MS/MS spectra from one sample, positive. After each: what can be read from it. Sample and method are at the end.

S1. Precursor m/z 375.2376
81.0706: 5 C6H9+
85.0295: 4
93.0705: 3
95.0862: 14 C7H11+
96.8621: 4
99.0811: 12 C6H11O+
107.0862: 14 C8H11+
111.0809: 5 C7H11O+
121.1017: 29 C9H13+
135.1174: 6 C10H15+
162.9727: 3
177.1641: 100 C13H21+
195.1747: 17 C13H23O+
213.1853: 39 C13H25O2+
Interpretation: The ion is C19H35O7+. Class: Prenol lipids.

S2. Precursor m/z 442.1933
69.0347: 21 C4H5O+
71.0865: 34 C5H11+
81.0345: 18 C5H5O+
85.0294: 63 C4H5O2+
97.0296: 22 C5H5O2+
99.0815: 20 C6H11O+
105.0191: 40 C3H5O4+
109.0293: 23 C6H5O2+
117.0916: 57 C6H13O2+
127.0396: 59 C6H7O3+
141.0915: 100 C8H13O2+
159.1025: 18 C8H15O3+
177.1131: 60 C8H17O4+
407.1606: 18
Interpretation: C17H32NO12+; most likely C17H28O12 as [M+NH4]+. No structure assigned.

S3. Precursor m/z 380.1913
67.0553: 4 C5H7+
81.0710: 4
85.0292: 5 C4H5O2+
95.0864: 6 C7H11+
109.1019: 39 C8H13+
121.1022: 4
125.0602: 6 C7H9O2+
137.0964: 73 C9H13O+
155.1069: 39 C9H15O2+
165.0914: 63 C10H13O2+
183.1020: 91 C10H15O3+
201.1126: 100 C10H17O4+
309.1334: 8
380.1875: 5
Interpretation: The ion is C16H30NO9+.

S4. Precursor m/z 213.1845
69.0708: 5 C5H9+
81.0708: 10 C6H9+
95.0863: 22 C7H11+
99.0812: 27 C6H11O+
107.0863: 23 C8H11+
109.1017: 5 C8H13+
111.0811: 12 C7H11O+
121.1017: 48
135.1174: 10 C10H15+ (loss of C3H10O2)
137.1330: 6 C10H17+ (loss of C3H8O2)
149.1329: 5 C11H17+ (loss of C2H8O2)
177.1643: 100 C13H21+ (loss of 2 H2O)
195.1751: 11 C13H23O+ (loss of H2O)
213.1857: 11 precursor
Interpretation: The ion is C13H25O2+. Co-elutes with S1, which gives this ion as a fragment: possibly formed in the source.

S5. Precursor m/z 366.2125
67.0554: 12 C5H7+
71.0502: 26 C4H7O+
85.0657: 33 C5H9O+
91.0554: 12 C7H7+
96.8593: 13
107.0867: 10 C8H11+
109.1021: 16 C8H13+
133.1015: 49 C10H13+
151.1122: 42 C10H15O+
162.9709: 9
162.9852: 9
169.1230: 100 C10H17O2+
187.1335: 22 C10H19O3+
348.2198: 12
Interpretation: C16H32NO8+; most likely C16H28O8 as [M+NH4]+. No structure assigned.

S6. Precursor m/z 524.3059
69.0346: 8 C4H5O+
85.0294: 6 C4H5O2+
87.0450: 8 C4H7O2+
95.0865: 14 C7H11+
97.0293: 11 C5H5O2+
99.0813: 12 C6H11O+
107.0862: 11 C8H11+
115.0397: 16 C5H7O3+
121.1018: 22 C9H13+
133.0501: 10 C5H9O4+
135.1173: 5 C10H15+
177.1644: 100 C13H21+
195.1751: 22 C13H23O+
213.1856: 55 C13H25O2+
Interpretation: C24H46NO11+; most likely C24H42O11 as [M+NH4]+. No structure assigned.

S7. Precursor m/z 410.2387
67.0554: 14 C5H7+
81.0708: 23 C6H9+
93.0710: 15 C7H9+
95.0864: 12 C7H11+
96.8601: 13
97.0657: 18 C6H9O+
135.1173: 12 C10H15+
149.1332: 14 C11H17+
159.1176: 15 C12H15+
167.1438: 11 C11H19O+
177.1278: 22 C12H17O+
195.1384: 63 C12H19O2+
213.1488: 100 C12H21O3+
231.1599: 19 C12H23O4+
Interpretation: C18H36NO9+; most likely C18H32O9 as [M+NH4]+. No structure assigned.

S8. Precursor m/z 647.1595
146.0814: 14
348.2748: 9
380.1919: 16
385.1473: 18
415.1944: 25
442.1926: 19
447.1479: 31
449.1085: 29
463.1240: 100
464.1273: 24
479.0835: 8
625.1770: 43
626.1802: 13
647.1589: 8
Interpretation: The ion is C28H32NaO16+.
